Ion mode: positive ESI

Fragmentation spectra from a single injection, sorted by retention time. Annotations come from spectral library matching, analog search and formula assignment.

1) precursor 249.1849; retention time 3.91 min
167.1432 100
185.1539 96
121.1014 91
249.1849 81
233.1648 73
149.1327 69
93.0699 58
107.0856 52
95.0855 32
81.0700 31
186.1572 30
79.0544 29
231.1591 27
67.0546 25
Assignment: The ion is C16H25O2+.
Peaks: 249.1849: precursor; 185.1539: C11H21O2+ (C5H4 lost); 167.1432: C11H19O+ (C5H6O lost); 149.1327: C11H17+; 121.1014: C9H13+; 107.0856: C8H11+; 95.0855: C7H11+; 93.0699: C7H9+; 81.0700: C6H9+; 79.0544: C6H7+; 67.0546: C5H7+

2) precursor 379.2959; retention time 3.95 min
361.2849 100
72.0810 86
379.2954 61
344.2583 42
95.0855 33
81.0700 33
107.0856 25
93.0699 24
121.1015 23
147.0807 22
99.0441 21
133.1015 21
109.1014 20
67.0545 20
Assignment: Likely formula C22H38N2O3 ([M+H]+, ion C22H39N2O3+).
Peaks: 379.2954: precursor; 361.2849: C22H37N2O2+ (H2O lost); 344.2583: C22H34NO2+ (H2O + NH3 lost); 147.0807: C10H11O+; 133.1015: C10H13+; 121.1015: C9H13+; 109.1014: C8H13+; 107.0856: C8H11+; 99.0441: C5H7O2+; 95.0855: C7H11+; 93.0699: C7H9+; 81.0700: C6H9+; 72.0810: C4H10N+; 67.0545: C5H7+

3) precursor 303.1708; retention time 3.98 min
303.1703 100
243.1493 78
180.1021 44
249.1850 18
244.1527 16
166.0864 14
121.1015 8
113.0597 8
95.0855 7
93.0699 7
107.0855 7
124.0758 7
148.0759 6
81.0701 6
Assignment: Likely formula C17H22N2O3 ([M+H]+, ion C17H23N2O3+). Class: Tetrapyrroles and derivatives.
Peaks: 303.1703: precursor; 243.1493: C15H19N2O+ (C2H4O2 lost); 180.1021: C10H14NO2+; 166.0864: C9H12NO2+; 148.0759: C9H10NO+; 124.0758: C7H10NO+; 121.1015: C9H13+; 113.0597: C6H9O2+; 107.0855: C8H11+; 95.0855: C7H11+; 93.0699: C7H9+; 81.0701: C6H9+
Possible structures for C17H22N2O3 [M+H]+ (probability): CCC1=C(C)C(=O)NC1=Cc1[nH]c(C)c(CCC(=O)O)c1C (15%); none of these (85%)

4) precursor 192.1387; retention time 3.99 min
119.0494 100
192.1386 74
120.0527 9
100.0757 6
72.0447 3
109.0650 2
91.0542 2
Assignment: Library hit: DEET; C12H17NO; [M+H]+; CCN(CC)C(=O)c1cccc(C)c1. Compound class: Benzenoids / Benzene and substituted derivatives.
Peaks: 192.1386: precursor; 119.0494: C8H7O+ (*C(=O)c1cccc(C)c1); 109.0650: C7H9O+ (C5H9N lost); 100.0757: C5H10NO+ (*C(=O)N(CC)CC); 91.0542: C7H7+ (*c1cccc(C)c1); 72.0447: C3H6NO+

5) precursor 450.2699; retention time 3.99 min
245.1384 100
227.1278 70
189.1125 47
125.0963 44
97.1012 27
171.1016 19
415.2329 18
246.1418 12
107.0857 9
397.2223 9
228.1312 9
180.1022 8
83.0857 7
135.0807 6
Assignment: Ion formula probably C21H40NO9+.
Peaks: 415.2329: C21H35O8+ (H2O + NH3 lost); 397.2223: C21H33O7+ (2 H2O + NH3 lost); 245.1384: C12H21O5+; 227.1278: C12H19O4+; 189.1125: C9H17O4+; 180.1022: C10H14NO2+; 171.1016: C9H15O3+; 135.0807: C9H11O+; 125.0963: C8H13O+; 107.0857: C8H11+; 97.1012: C7H13+; 83.0857: C6H11+

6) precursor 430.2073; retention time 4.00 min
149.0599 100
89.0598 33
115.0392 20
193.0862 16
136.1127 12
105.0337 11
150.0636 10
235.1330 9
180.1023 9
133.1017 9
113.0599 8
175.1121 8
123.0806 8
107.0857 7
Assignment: Likely formula C20H28O9 ([M+NH4]+, ion C20H32NO9+). Class: Benzene and substituted derivatives.
Peaks: 235.1330: C14H19O3+; 193.0862: C11H13O3+; 180.1023: C10H14NO2+; 175.1121: C12H15O+; 149.0599: C9H9O2+; 133.1017: C10H13+; 123.0806: C8H11O+; 115.0392: C5H7O3+; 113.0599: C6H9O2+; 107.0857: C8H11+; 105.0337: C7H5O+; 89.0598: C4H9O2+
Possible structures for C20H28O9 [M+NH4]+ (probability): O=C(CCCC(=O)OCCOCCOC(=O)c1ccccc1)OCCOCCO (in silico) (13%); none of these (87%)

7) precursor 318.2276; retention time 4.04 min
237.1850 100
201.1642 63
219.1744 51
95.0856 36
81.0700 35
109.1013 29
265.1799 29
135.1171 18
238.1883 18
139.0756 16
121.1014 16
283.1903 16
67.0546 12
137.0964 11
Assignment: The ion is C16H32NO5+.
Peaks: 283.1903: C16H27O4+ (H2O + NH3 lost); 265.1799: C16H25O3+ (2 H2O + NH3 lost); 237.1850: C15H25O2+ (CH7NO3 lost); 219.1744: C15H23O+ (CH9NO4 lost); 201.1642: C15H21+; 139.0756: C8H11O2+; 137.0964: C9H13O+; 135.1171: C10H15+; 121.1014: C9H13+; 109.1013: C8H13+; 95.0856: C7H11+; 81.0700: C6H9+; 67.0546: C5H7+

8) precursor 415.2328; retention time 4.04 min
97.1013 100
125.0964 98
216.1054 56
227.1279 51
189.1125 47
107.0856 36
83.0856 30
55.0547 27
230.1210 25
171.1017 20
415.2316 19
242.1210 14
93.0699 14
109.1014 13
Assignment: The ion is C21H35O8+.
Peaks: 415.2316: precursor; 227.1279: C12H19O4+; 189.1125: C9H17O4+; 171.1017: C9H15O3+; 125.0964: C8H13O+; 109.1014: C8H13+; 107.0856: C8H11+; 97.1013: C7H13+; 93.0699: C7H9+; 83.0856: C6H11+; 55.0547: C4H7+

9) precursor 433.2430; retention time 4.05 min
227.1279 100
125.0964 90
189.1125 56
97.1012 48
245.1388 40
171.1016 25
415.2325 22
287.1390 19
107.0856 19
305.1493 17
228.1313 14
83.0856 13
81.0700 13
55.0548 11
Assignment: Ion formula probably C21H37O9+.
Peaks: 415.2325: C21H35O8+ (H2O lost); 245.1388: C12H21O5+; 227.1279: C12H19O4+; 189.1125: C9H17O4+; 171.1016: C9H15O3+; 125.0964: C8H13O+; 107.0856: C8H11+; 97.1012: C7H13+; 83.0856: C6H11+; 81.0700: C6H9+; 55.0548: C4H7+

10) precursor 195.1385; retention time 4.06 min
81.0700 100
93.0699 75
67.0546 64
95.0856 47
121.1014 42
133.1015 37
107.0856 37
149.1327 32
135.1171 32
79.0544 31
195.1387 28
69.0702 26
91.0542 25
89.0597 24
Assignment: The ion is C12H19O2+.
Peaks: 195.1387: precursor; 149.1327: C11H17+ (CH2O2 lost); 135.1171: C10H15+ (C2H4O2 lost); 133.1015: C10H13+ (C2H6O2 lost); 121.1014: C9H13+ (C3H6O2 lost); 107.0856: C8H11+ (C4H8O2 lost); 95.0856: C7H11+; 93.0699: C7H9+; 91.0542: C7H7+; 81.0700: C6H9+; 79.0544: C6H7+; 69.0702: C5H9+; 67.0546: C5H7+

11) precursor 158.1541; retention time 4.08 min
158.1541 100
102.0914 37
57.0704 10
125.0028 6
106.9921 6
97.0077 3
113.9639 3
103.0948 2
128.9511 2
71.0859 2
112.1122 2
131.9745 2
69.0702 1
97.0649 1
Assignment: The ion is C9H20NO+.
Peaks: 158.1541: precursor; 112.1122: C7H14N+ (C2H6O lost); 102.0914: C5H12NO+ (C4H8 lost); 71.0859: C5H11+ (C4H9NO lost); 57.0704: C4H9+

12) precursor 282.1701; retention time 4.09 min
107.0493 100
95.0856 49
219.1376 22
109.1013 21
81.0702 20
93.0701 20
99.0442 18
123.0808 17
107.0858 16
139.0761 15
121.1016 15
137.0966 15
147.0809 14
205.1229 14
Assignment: The ion is C15H24NO4+.
Peaks: 219.1376: C14H19O2+ (CH5NO2 lost); 205.1229: C13H17O2+ (C2H7NO2 lost); 147.0809: C10H11O+; 139.0761: C8H11O2+; 137.0966: C9H13O+; 123.0808: C8H11O+; 121.1016: C9H13+; 109.1013: C8H13+; 107.0858: C8H11+; 107.0493: C7H7O+; 99.0442: C5H7O2+; 95.0856: C7H11+; 93.0701: C7H9+; 81.0702: C6H9+

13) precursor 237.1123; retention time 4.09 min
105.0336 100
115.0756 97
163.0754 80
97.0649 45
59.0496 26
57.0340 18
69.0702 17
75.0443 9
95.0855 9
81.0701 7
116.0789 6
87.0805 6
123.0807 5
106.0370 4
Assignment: Likely formula C13H16O4 ([M+H]+, ion C13H17O4+). Class: Benzene and substituted derivatives.
Peaks: 163.0754: C10H11O2+ (C3H6O2 lost); 123.0807: C8H11O+; 115.0756: C6H11O2+; 105.0336: C7H5O+; 97.0649: C6H9O+; 95.0855: C7H11+; 87.0805: C5H11O+; 81.0701: C6H9+; 75.0443: C3H7O2+; 69.0702: C5H9+; 59.0496: C3H7O+; 57.0340: C3H5O+

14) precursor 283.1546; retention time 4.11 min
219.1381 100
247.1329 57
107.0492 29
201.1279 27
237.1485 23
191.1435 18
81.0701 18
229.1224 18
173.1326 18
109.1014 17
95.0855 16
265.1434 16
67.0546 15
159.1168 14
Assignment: The ion is C15H23O5+.
Peaks: 265.1434: C15H21O4+ (H2O lost); 247.1329: C15H19O3+ (2 H2O lost); 237.1485: C14H21O3+ (CH2O2 lost); 229.1224: C15H17O2+ (3 H2O lost); 219.1381: C14H19O2+ (CH2O2 + H2O lost); 201.1279: C14H17O+ (CH6O4 lost); 191.1435: C13H19O+ (C2H4O4 lost); 173.1326: C13H17+; 159.1168: C12H15+; 109.1014: C8H13+; 107.0492: C7H7O+; 95.0855: C7H11+; 81.0701: C6H9+; 67.0546: C5H7+

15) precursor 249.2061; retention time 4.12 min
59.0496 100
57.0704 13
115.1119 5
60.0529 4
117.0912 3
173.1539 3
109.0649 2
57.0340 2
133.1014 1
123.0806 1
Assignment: Likely formula C13H28O4 ([M+H]+, ion C13H29O4+). Class: Organooxygen compounds.
Peaks: 115.1119: C7H15O+; 59.0496: C3H7O+; 57.0704: C4H9+
Possible structures for C13H28O4 [M+H]+ (probability): Tri(propylene glycol) butyl ether, CCCCOCC(C)OCC(C)OCC(C)O (11%); 2-[2-(2-butoxypropoxy)propoxy]propan-1-ol, CCCCOC(C)COC(C)COC(C)CO (4%); 3-[3-(3-butoxypropoxy)propoxy]propan-1-ol, CCCCOCCCOCCCOCCCO (3%); none of these (82%)

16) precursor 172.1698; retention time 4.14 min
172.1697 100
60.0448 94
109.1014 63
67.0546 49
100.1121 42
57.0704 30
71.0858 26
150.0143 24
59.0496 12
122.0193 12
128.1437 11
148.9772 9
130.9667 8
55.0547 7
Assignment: Likely formula C10H21NO ([M+H]+, ion C10H22NO+).
Peaks: 172.1697: precursor; 128.1437: C8H18N+ (C2H4O lost); 109.1014: C8H13+ (C2H9NO lost); 100.1121: C6H14N+ (C4H8O lost); 71.0858: C5H11+; 67.0546: C5H7+; 60.0448: C2H6NO+; 59.0496: C3H7O+; 57.0704: C4H9+; 55.0547: C4H7+

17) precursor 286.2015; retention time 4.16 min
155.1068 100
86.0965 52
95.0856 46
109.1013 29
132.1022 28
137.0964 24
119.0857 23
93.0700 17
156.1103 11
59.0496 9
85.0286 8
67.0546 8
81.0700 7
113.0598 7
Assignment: The ion is C15H28NO4+. Class: Carboxylic acids and derivatives.
Peaks: 155.1068: C9H15O2+; 137.0964: C9H13O+; 132.1022: C6H14NO2+; 119.0857: C9H11+; 113.0598: C6H9O2+; 109.1013: C8H13+; 95.0856: C7H11+; 93.0700: C7H9+; 86.0965: C5H12N+; 85.0286: C4H5O2+; 81.0700: C6H9+; 67.0546: C5H7+; 59.0496: C3H7O+

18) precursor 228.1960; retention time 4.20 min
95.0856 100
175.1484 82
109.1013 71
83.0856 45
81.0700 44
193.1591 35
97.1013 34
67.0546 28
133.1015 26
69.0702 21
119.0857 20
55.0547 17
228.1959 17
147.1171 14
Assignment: The ion is C13H26NO2+. Class: Fatty Acyls.
Peaks: 228.1959: precursor; 193.1591: C13H21O+ (H2O + NH3 lost); 175.1484: C13H19+ (2 H2O + NH3 lost); 147.1171: C11H15+ (C2H11NO2 lost); 133.1015: C10H13+ (C3H13NO2 lost); 119.0857: C9H11+; 109.1013: C8H13+; 97.1013: C7H13+; 95.0856: C7H11+; 83.0856: C6H11+; 81.0700: C6H9+; 69.0702: C5H9+; 67.0546: C5H7+; 55.0547: C4H7+

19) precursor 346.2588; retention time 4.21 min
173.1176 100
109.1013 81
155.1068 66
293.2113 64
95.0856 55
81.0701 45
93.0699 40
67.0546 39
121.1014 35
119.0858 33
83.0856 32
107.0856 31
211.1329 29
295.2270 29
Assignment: Likely formula C18H32O5 ([M+NH4]+, ion C18H36NO5+).
Peaks: 293.2113: C18H29O3+ (2 H2O + NH3 lost); 173.1176: C9H17O3+; 155.1068: C9H15O2+; 121.1014: C9H13+; 119.0858: C9H11+; 109.1013: C8H13+; 107.0856: C8H11+; 95.0856: C7H11+; 93.0699: C7H9+; 83.0856: C6H11+; 81.0701: C6H9+; 67.0546: C5H7+

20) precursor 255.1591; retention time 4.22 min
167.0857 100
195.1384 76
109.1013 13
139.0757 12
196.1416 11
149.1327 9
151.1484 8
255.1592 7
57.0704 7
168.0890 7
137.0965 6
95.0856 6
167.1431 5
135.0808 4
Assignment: The ion is C14H23O4+.
Peaks: 255.1592: precursor; 195.1384: C12H19O2+ (C2H4O2 lost); 167.1431: C11H19O+ (C3H4O3 lost); 167.0857: C13H11+ (CH12O4 lost); 151.1484: C11H19+; 149.1327: C11H17+; 139.0757: C8H11O2+; 137.0965: C9H13O+; 109.1013: C8H13+; 95.0856: C7H11+; 57.0704: C4H9+

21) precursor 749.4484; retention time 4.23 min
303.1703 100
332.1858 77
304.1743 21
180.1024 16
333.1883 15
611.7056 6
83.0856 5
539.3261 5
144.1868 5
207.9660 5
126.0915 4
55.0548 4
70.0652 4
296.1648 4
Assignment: Not annotated.

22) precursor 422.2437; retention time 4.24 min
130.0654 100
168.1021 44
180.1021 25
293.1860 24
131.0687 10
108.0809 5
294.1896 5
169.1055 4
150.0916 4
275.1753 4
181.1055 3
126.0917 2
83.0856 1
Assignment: Likely formula C25H31N3O3 ([M+H]+, ion C25H32N3O3+).
Peaks: 293.1860: C16H25N2O3+; 180.1021: C10H14NO2+; 168.1021: C9H14NO2+; 150.0916: C9H12NO+; 130.0654: C9H8N+; 108.0809: C7H10N+

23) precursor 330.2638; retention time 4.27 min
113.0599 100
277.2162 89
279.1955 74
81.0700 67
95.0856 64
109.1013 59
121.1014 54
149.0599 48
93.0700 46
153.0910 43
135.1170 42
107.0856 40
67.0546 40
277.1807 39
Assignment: Likely formula C18H32O4 ([M+NH4]+, ion C18H36NO4+).
Peaks: 277.2162: C18H29O2+ (2 H2O + NH3 lost); 153.0910: C9H13O2+; 149.0599: C9H9O2+; 135.1170: C10H15+; 121.1014: C9H13+; 113.0599: C6H9O2+; 109.1013: C8H13+; 107.0856: C8H11+; 95.0856: C7H11+; 93.0700: C7H9+; 81.0700: C6H9+; 67.0546: C5H7+

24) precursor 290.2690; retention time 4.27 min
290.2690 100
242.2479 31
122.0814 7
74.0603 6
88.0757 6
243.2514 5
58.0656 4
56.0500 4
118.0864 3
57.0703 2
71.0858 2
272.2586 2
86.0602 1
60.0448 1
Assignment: The ion is C16H36NO3+. Class: Organonitrogen compounds.
Peaks: 290.2690: precursor; 272.2586: C16H34NO2+ (H2O lost); 242.2479: C15H32NO+ (CH4O2 lost); 122.0814: C4H12NO3+; 118.0864: C5H12NO2+; 88.0757: C4H10NO+; 86.0602: C4H8NO+; 74.0603: C3H8NO+; 71.0858: C5H11+; 58.0656: C3H8N+; 57.0703: C4H9+; 56.0500: C3H6N+

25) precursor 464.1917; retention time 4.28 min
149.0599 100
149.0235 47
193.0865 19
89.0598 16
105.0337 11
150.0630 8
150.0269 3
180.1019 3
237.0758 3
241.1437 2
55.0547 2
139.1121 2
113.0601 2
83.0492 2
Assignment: Likely formula C23H26O9 ([M+NH4]+, ion C23H30NO9+). Class: Benzene and substituted derivatives.
Peaks: 193.0865: C11H13O3+; 149.0599: C9H9O2+; 149.0235: C8H5O3+; 105.0337: C7H5O+; 89.0598: C4H9O2+
Possible structures for C23H26O9 [M+NH4]+ (probability): O=C(OCCOCCOC(=O)c1ccccc1C(=O)OCCOCCO)c1ccccc1 (in silico) (23%); none of these (77%)

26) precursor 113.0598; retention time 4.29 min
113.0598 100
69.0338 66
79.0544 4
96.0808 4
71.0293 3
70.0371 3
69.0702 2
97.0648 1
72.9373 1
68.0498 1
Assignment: The ion is C6H9O2+.
Peaks: 113.0598: precursor; 69.0338: C4H5O+ (C2H4O lost)
Possible structures for C6H10O3 [M+H-H2O]+ (probability): (Hydroxyethyl)methacrylate, C=C(C)C(=O)OCCO (38%); none of these (62%)

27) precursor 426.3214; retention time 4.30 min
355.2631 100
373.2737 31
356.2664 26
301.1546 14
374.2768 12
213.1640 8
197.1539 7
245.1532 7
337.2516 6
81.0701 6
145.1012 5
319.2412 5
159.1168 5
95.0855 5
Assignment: [M+NH4]+ of C24H40O5. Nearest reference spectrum cholic acid, CC(CCC(=O)O)C1CCC2C3C(O)CC4CC(O)CCC4(C)C3CC(O)C12C; the fit is partial, so an isomer is as likely. Compound class: Steroids and steroid derivatives.
Peaks: 373.2737: C24H37O3+ (2 H2O + NH3 lost); 355.2631: C24H35O2+ (H9NO3 lost); 213.1640: C16H21+; 159.1168: C12H15+; 145.1012: C11H13+; 95.0855: C7H11+; 81.0701: C6H9+

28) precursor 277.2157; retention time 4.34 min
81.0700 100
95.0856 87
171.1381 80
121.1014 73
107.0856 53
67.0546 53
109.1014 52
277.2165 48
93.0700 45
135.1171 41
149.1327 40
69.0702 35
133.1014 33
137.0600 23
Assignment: The ion is C18H29O2+.
Peaks: 277.2165: precursor; 171.1381: C10H19O2+; 149.1327: C11H17+; 137.0600: C8H9O2+; 135.1171: C10H15+; 133.1014: C10H13+; 121.1014: C9H13+; 109.1014: C8H13+; 107.0856: C8H11+; 95.0856: C7H11+; 93.0700: C7H9+; 81.0700: C6H9+; 69.0702: C5H9+; 67.0546: C5H7+

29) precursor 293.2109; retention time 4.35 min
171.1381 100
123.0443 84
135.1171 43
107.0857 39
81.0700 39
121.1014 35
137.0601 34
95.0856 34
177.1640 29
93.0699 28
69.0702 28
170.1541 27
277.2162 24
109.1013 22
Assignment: The ion is C18H29O3+.
Peaks: 177.1640: C13H21+; 171.1381: C10H19O2+; 137.0601: C8H9O2+; 135.1171: C10H15+; 123.0443: C7H7O2+; 121.1014: C9H13+; 109.1013: C8H13+; 107.0857: C8H11+; 95.0856: C7H11+; 93.0699: C7H9+; 81.0700: C6H9+; 69.0702: C5H9+

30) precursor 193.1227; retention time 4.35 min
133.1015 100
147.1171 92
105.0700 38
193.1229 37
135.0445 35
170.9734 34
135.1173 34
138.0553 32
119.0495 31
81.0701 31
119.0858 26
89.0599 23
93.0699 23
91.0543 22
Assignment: The ion is C12H17O2+.
Peaks: 193.1229: precursor; 147.1171: C11H15+ (CH2O2 lost); 135.1173: C10H15+ (C2H2O2 lost); 135.0445: C8H7O2+ (C4H10 lost); 133.1015: C10H13+ (C2H4O2 lost); 119.0858: C9H11+ (C3H6O2 lost); 119.0495: C8H7O+ (C4H10O lost); 105.0700: C8H9+ (C4H8O2 lost); 93.0699: C7H9+; 91.0543: C7H7+; 81.0701: C6H9+

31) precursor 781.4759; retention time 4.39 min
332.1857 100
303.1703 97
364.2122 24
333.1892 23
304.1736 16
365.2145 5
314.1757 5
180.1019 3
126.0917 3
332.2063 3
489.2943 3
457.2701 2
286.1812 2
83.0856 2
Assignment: Not annotated.

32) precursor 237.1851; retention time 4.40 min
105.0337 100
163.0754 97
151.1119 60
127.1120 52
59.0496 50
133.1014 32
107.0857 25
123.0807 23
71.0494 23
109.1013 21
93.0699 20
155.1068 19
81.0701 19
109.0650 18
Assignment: Likely formula C15H24O2 ([M+H]+, ion C15H25O2+).
Peaks: 155.1068: C9H15O2+ (C6H10 lost); 151.1119: C10H15O+ (C5H10O lost); 133.1014: C10H13+; 127.1120: C8H15O+; 123.0807: C8H11O+; 109.1013: C8H13+; 109.0650: C7H9O+; 107.0857: C8H11+; 105.0337: C7H5O+; 93.0699: C7H9+; 81.0701: C6H9+; 71.0494: C4H7O+; 59.0496: C3H7O+

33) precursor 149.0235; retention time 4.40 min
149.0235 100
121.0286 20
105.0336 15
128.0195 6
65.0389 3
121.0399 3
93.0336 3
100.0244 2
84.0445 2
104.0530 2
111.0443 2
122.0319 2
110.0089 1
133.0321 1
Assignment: The ion is C8H5O3+.
Peaks: 149.0235: precursor; 121.0286: C7H5O2+ (CO lost); 105.0336: C7H5O+ (CO2 lost); 93.0336: C6H5O+ (C2O2 lost); 65.0389: C5H5+ (C3O3 lost)
